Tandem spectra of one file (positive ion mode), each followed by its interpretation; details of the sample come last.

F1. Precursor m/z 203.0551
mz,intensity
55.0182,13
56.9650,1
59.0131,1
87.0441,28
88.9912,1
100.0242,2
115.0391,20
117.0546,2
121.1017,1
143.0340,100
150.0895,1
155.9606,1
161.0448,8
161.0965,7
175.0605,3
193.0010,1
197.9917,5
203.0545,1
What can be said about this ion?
Composition C8H11O6+; not identified further. Confidence 1.00. tR 1.8 min.
Peaks:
- 55.0182 C3H3O+
- 87.0441 C4H7O2+
- 115.0391 C5H7O3+ (C3H4O3 lost)
- 143.0340 C6H7O4+ (C2H4O2 lost)
- 161.0448 C6H9O5+ (C2H2O lost)
- 203.0545 precursor

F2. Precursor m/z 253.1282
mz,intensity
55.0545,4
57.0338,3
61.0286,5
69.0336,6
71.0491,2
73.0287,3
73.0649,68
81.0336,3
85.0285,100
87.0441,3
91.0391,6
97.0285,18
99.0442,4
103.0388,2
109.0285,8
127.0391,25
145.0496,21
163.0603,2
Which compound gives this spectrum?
Ion C10H21O7+, likely [M+H]+ of C10H20O7; structure open. Confidence 0.99. tR 1.5 min.
Peaks:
- 61.0286 C2H5O2+
- 69.0336 C4H5O+
- 73.0649 C4H9O+
- 85.0285 C4H5O2+
- 91.0391 C3H7O3+
- 97.0285 C5H5O2+
- 99.0442 C5H7O2+
- 109.0285 C6H5O2+
- 127.0391 C6H7O3+

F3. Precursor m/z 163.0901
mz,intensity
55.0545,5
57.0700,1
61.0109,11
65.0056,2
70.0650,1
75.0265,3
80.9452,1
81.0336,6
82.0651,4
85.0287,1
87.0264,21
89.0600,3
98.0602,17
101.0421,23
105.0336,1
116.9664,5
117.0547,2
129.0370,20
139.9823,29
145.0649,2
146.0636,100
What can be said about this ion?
Composition C6H15N2OS+; not identified further. Confidence 0.99. tR 2.2 min.
Peaks:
- 55.0545 C4H7+
- 61.0109 C2H5S+
- 81.0336 C5H5O+ (CH10N2S lost)
- 87.0264 C4H7S+ (C2H8N2O lost)
- 98.0602 C5H8NO+ (CH7NS lost)
- 101.0421 C5H9S+ (CH6N2O lost)
- 146.0636 C6H12NOS+ (NH3 lost)
Structure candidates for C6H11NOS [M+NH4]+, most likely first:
- 5-methylsulfinylpentyl nitrile, C[S+]([O-])CCCCC#N: 0.23
- not listed: 0.77

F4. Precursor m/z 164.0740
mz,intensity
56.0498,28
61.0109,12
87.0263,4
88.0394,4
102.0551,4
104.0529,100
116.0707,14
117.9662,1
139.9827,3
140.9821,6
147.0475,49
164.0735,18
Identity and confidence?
Composition C6H14NO2S+; not identified further. Likely class: Carboxylic acids and derivatives. Confidence 1.00. tR 1.9 min.
Peaks:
- 56.0498 C3H6N+
- 61.0109 C2H5S+
- 87.0263 C4H7S+ (C2H7NO2 lost)
- 88.0394 C3H6NO2+ (C3H8S lost)
- 104.0529 C4H10NS+ (C2H4O2 lost)
- 116.0707 C5H10NO2+ (CH4S lost)
- 147.0475 C6H11O2S+ (NH3 lost)
- 164.0735 precursor

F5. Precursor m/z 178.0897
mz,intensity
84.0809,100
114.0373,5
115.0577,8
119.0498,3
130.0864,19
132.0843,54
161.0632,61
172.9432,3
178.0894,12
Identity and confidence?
Ion C7H16NO2S+, likely [M+H]+ of C7H15NO2S; structure open. Likely class: Carboxylic acids and derivatives. Confidence 1.00. tR 2.3 min.
Peaks:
- 84.0809 C5H10N+ (C2H6O2S lost)
- 114.0373 C5H8NS+ (C2H8O2 lost)
- 115.0577 C6H11S+ (CH5NO2 lost)
- 130.0864 C6H12NO2+ (CH4S lost)
- 132.0843 C6H14NS+ (CH2O2 lost)
- 161.0632 C7H13O2S+ (NH3 lost)
- 178.0894 precursor
Structure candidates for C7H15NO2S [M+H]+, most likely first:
- Dihomomethionine, CSCCCCC(N)C(=O)O: 0.19
- not listed: 0.81

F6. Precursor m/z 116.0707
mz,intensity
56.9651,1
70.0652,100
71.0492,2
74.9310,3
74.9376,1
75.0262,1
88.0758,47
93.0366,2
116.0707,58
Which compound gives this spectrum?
Composition C5H10NO2+; not identified further. Possibly formed in the source. Confidence 1.00. tR 1.5 min.
Peaks:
- 70.0652 C4H8N+ (CH2O2 lost)
- 88.0758 C4H10NO+ (CO lost)
- 116.0707 precursor

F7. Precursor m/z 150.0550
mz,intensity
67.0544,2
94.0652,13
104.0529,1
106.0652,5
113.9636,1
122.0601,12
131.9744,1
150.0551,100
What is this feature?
Composition C8H8NO2+; not identified further. Likely class: Pyridines and derivatives. Confidence 1.00. tR 1.6 min.
Peaks:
- 67.0544 C5H7+ (C3HNO2 lost)
- 94.0652 C6H8N+ (C2O2 lost)
- 106.0652 C7H8N+ (CO2 lost)
- 122.0601 C7H8NO+ (CO lost)
- 150.0551 precursor

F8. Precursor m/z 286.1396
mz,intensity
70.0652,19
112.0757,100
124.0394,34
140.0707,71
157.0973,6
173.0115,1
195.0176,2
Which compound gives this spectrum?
Ion C12H20N3O5+, likely [M+H]+ of C12H19N3O5; structure open. Likely class: Carboxylic acids and derivatives. Confidence 0.98. tR 1.7 min.
Peaks:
- 70.0652 C4H8N+
- 112.0757 C6H10NO+
- 124.0394 C6H6NO2+
- 140.0707 C7H10NO2+
- 157.0973 C7H13N2O2+
Structure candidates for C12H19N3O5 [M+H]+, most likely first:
- CC(=O)N1CCCC1C(=O)NC(CCC(N)=O)C(=O)O (in silico): 0.15
- not listed: 0.85

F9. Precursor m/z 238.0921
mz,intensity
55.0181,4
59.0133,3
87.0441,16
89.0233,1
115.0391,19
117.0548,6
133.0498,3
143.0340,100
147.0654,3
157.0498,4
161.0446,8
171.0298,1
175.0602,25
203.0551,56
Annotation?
Ion C8H16NO7+, likely [M+NH4]+ of C8H12O7; structure open. Confidence 0.99. tR 1.9 min.
Peaks:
- 87.0441 C4H7O2+
- 115.0391 C5H7O3+
- 117.0548 C5H9O3+
- 143.0340 C6H7O4+ (C2H9NO3 lost)
- 157.0498 C7H9O4+ (CH7NO3 lost)
- 161.0446 C6H9O5+ (C2H7NO2 lost)
- 175.0602 C7H11O5+ (CH5NO2 lost)
- 203.0551 C8H11O6+ (H2O + NH3 lost)
Structure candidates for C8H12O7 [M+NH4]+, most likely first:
- dimethyl (2R)-2-(formyloxymethyl)-2-hydroxybutanedioate, COC(=O)CC(O)(COC=O)C(=O)OC: 0.07
- dimethyl citrate, COC(=O)CC(O)(CC(=O)O)C(=O)OC: 0.06
- not listed: 0.87

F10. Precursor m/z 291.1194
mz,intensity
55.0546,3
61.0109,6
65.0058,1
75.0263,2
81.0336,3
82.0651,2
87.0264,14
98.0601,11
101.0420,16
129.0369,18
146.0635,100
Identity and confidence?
Composition C12H23N2O2S2+; not identified further. Confidence 0.97. tR 1.9 min.
Peaks:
- 61.0109 C2H5S+
- 87.0264 C4H7S+
- 98.0601 C5H8NO+
- 101.0420 C5H9S+
- 129.0369 C6H9OS+
- 146.0635 C6H12NOS+

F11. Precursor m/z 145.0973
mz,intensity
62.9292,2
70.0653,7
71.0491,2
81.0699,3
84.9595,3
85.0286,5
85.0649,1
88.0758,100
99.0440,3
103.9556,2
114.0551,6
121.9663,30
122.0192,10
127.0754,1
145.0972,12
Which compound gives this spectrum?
Ion C6H13N2O2+, likely [M+H]+ of C6H12N2O2; structure open. Confidence 0.96. tR 2.1 min.
Peaks:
- 70.0653 C4H8N+ (C2H5NO2 lost)
- 85.0286 C4H5O2+ (C2H8N2 lost)
- 88.0758 C4H10NO+ (C2H3NO lost)
- 114.0551 C5H8NO2+ (CH5N lost)
- 145.0972 precursor
Structure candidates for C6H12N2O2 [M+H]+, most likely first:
- N-methylmorpholine-4-carboxamide, CNC(=O)N1CCOCC1: 0.47
- not listed: 0.53

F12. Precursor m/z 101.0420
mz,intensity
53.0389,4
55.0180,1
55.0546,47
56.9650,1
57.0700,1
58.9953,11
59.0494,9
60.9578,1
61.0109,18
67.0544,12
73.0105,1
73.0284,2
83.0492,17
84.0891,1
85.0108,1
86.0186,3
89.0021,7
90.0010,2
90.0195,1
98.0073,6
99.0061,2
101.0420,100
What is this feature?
Composition C5H9S+; not identified further. Possibly formed in the source. Confidence 0.99. tR 2.0 min.
Peaks:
- 53.0389 C4H5+ (CH4S lost)
- 55.0546 C4H7+ (CH2S lost)
- 58.9953 C2H3S+ (C3H6 lost)
- 61.0109 C2H5S+ (C3H4 lost)
- 67.0544 C5H7+ (H2S lost)
- 101.0420 precursor

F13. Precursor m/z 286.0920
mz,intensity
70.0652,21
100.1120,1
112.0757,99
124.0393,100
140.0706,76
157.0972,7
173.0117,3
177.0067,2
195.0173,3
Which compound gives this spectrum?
Composition C12H16NO7+; not identified further. Confidence 1.00. tR 1.7 min.
Peaks:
- 70.0652 C4H8N+
- 112.0757 C6H10NO+
- 124.0393 C6H6NO2+
- 140.0706 C7H10NO2+

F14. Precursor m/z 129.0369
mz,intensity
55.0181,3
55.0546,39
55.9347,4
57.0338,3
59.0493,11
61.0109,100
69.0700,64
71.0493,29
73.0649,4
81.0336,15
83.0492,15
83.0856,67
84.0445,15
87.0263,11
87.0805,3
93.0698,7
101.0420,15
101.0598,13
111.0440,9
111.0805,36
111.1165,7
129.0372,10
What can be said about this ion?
Composition C6H9OS+; not identified further. This ion alone may not settle the call. Confidence 0.98. tR 2.2 min.
Peaks:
- 55.0546 C4H7+ (C2H2OS lost)
- 59.0493 C3H7O+ (C3H2S lost)
- 61.0109 C2H5S+ (C4H4O lost)
- 69.0700 C5H9+ (COS lost)
- 71.0493 C4H7O+ (C2H2S lost)
- 81.0336 C5H5O+ (CH4S lost)
- 83.0492 C5H7O+ (CH2S lost)
- 87.0263 C4H7S+ (C2H2O lost)
- 101.0420 C5H9S+ (CO lost)
- 129.0372 precursor

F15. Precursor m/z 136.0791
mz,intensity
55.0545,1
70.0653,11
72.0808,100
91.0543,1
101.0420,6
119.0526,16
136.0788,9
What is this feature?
Composition C5H14NOS+; not identified further. Confidence 1.00. tR 1.6 min.
Peaks:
- 70.0653 C4H8N+ (CH6OS lost)
- 72.0808 C4H10N+ (CH4OS lost)
- 101.0420 C5H9S+ (H2O + NH3 lost)
- 119.0526 C5H11OS+ (NH3 lost)
- 136.0788 precursor

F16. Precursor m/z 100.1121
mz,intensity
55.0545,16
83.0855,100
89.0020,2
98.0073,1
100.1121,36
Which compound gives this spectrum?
Composition C6H14N+; not identified further. Likely class: Organonitrogen compounds. Confidence 1.00. tR 1.8 min.
Peaks:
- 55.0545 C4H7+ (C2H7N lost)
- 83.0855 C6H11+ (NH3 lost)
- 100.1121 precursor

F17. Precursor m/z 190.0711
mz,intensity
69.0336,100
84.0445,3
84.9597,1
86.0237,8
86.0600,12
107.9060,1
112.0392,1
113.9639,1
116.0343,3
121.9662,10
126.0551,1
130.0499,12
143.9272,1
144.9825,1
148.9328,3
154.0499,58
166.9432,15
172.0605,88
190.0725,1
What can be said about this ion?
Ion C7H12NO5+, likely [M+H]+ of C7H11NO5; structure open. Confidence 0.98. tR 1.8 min.
Peaks:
- 69.0336 C4H5O+
- 86.0237 C3H4NO2+
- 86.0600 C4H8NO+
- 130.0499 C5H8NO3+ (C2H4O2 lost)
- 154.0499 C7H8NO3+ (2 H2O lost)
- 172.0605 C7H10NO4+ (H2O lost)
- 190.0725 precursor
Structure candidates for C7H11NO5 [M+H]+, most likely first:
- CC(CNC(=O)CC(=O)O)C(=O)O (in silico): 0.18
- CC(CC(=O)O)NC(=O)CC(=O)O (in silico): 0.03
- not listed: 0.79

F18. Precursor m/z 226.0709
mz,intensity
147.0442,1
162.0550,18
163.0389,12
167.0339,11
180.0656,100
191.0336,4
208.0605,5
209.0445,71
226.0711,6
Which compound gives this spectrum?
Ion C10H12NO5+, likely [M+H]+ of C10H11NO5; structure open. Likely class: Carboxylic acids and derivatives. Confidence 0.95. tR 2.2 min.
Peaks:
- 162.0550 C9H8NO2+ (CH2O2 + H2O lost)
- 163.0389 C9H7O3+ (CH5NO2 lost)
- 167.0339 C8H7O4+ (C2H5NO lost)
- 180.0656 C9H10NO3+ (CH2O2 lost)
- 191.0336 C10H7O4+ (H2O + NH3 lost)
- 208.0605 C10H10NO4+ (H2O lost)
- 209.0445 C10H9O5+ (NH3 lost)
- 226.0711 precursor
Structure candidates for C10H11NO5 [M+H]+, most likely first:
- 3-carboxytyrosine, NC(Cc1ccc(O)c(C(=O)O)c1)C(=O)O: 0.50
- not listed: 0.50

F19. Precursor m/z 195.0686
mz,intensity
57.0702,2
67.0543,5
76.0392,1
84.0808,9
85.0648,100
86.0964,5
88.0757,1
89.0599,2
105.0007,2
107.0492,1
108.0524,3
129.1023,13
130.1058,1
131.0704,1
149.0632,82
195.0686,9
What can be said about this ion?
Formula C7H14O4S ([M+H]+), rings plus double bonds: 1. No structure assigned. tR 1.5 min.
Peaks:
- 67.0543 C5H7+
- 85.0648 C5H9O+
- 149.0632 C6H13O2S+ (CH2O2 lost)
- 195.0686 precursor

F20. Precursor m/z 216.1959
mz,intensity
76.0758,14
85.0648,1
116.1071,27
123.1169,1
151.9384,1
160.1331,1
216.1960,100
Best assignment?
Composition C12H26NO2+; not identified further. Confidence 1.00. tR 1.8 min.
Peaks:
- 76.0758 C3H10NO+
- 116.1071 C6H14NO+
- 123.1169 C9H15+ (C3H11NO2 lost)
- 216.1960 precursor

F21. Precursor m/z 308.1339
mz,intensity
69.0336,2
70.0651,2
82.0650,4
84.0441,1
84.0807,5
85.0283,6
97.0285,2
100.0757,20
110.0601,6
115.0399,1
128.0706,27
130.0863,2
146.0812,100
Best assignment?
Composition C12H22NO8+; not identified further. Confidence 0.99. tR 2.5 min.
Peaks:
- 82.0650 C5H8N+
- 84.0807 C5H10N+
- 85.0283 C4H5O2+
- 100.0757 C5H10NO+
- 110.0601 C6H8NO+
- 128.0706 C6H10NO2+
- 146.0812 C6H12NO3+

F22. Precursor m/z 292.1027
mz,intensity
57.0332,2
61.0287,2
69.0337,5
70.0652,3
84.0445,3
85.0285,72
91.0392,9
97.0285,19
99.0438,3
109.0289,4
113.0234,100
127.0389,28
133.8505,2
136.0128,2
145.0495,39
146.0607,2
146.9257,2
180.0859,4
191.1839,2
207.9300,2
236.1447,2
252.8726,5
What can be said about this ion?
Composition C11H18NO8+; not identified further. Likely class: Organooxygen compounds. Confidence 1.00. tR 2.4 min.
Peaks:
- 69.0337 C4H5O+
- 85.0285 C4H5O2+
- 91.0392 C3H7O3+
- 97.0285 C5H5O2+
- 113.0234 C5H5O3+
- 127.0389 C6H7O3+
- 145.0495 C6H9O4+

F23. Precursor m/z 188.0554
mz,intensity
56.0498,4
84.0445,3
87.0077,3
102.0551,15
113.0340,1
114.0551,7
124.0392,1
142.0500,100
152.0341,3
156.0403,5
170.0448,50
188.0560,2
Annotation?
Composition C7H10NO5+; not identified further. Likely class: Carboxylic acids and derivatives. Confidence 1.00. tR 1.5 min.
Peaks:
- 102.0551 C4H8NO2+ (C3H2O3 lost)
- 114.0551 C5H8NO2+ (C2H2O3 lost)
- 142.0500 C6H8NO3+ (CH2O2 lost)
- 170.0448 C7H8NO4+ (H2O lost)
- 188.0560 precursor
Structure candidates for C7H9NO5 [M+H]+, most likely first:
- Macpca, O=C(O)CC(=O)NC1(C(=O)O)CC1: 0.25
- not listed: 0.75

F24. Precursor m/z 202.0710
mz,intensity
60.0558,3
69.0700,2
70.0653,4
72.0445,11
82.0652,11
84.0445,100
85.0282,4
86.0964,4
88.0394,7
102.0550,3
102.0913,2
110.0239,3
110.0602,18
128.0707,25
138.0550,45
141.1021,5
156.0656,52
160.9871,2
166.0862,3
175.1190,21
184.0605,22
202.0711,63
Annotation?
Composition C8H12NO5+; not identified further. Likely class: Carboxylic acids and derivatives. Confidence 0.99. tR 1.5 min.
Peaks:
- 72.0445 C3H6NO+
- 82.0652 C5H8N+
- 84.0445 C4H6NO+
- 86.0964 C5H12N+
- 88.0394 C3H6NO2+
- 110.0602 C6H8NO+ (C2H4O4 lost)
- 128.0707 C6H10NO2+ (C2H2O3 lost)
- 138.0550 C7H8NO2+ (CH2O2 + H2O lost)
- 156.0656 C7H10NO3+ (CH2O2 lost)
- 184.0605 C8H10NO4+ (H2O lost)
- 202.0711 precursor

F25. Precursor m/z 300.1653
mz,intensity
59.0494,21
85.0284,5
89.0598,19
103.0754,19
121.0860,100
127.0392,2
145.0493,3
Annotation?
Composition C11H26NO8+; not identified further. Confidence 1.00. tR 1.9 min.
Peaks:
- 59.0494 C3H7O+
- 85.0284 C4H5O2+
- 89.0598 C4H9O2+
- 103.0754 C5H11O2+
- 121.0860 C5H13O3+

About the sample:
Source: Arabidopsis thaliana
Instrument: Q Exactive
This injection: genotype: wild type (Columbia)
Study: Expression of kava SPS1, SPS2, and CHS in Arabidopsis thaliana
Keywords: kava, Piper methysticum
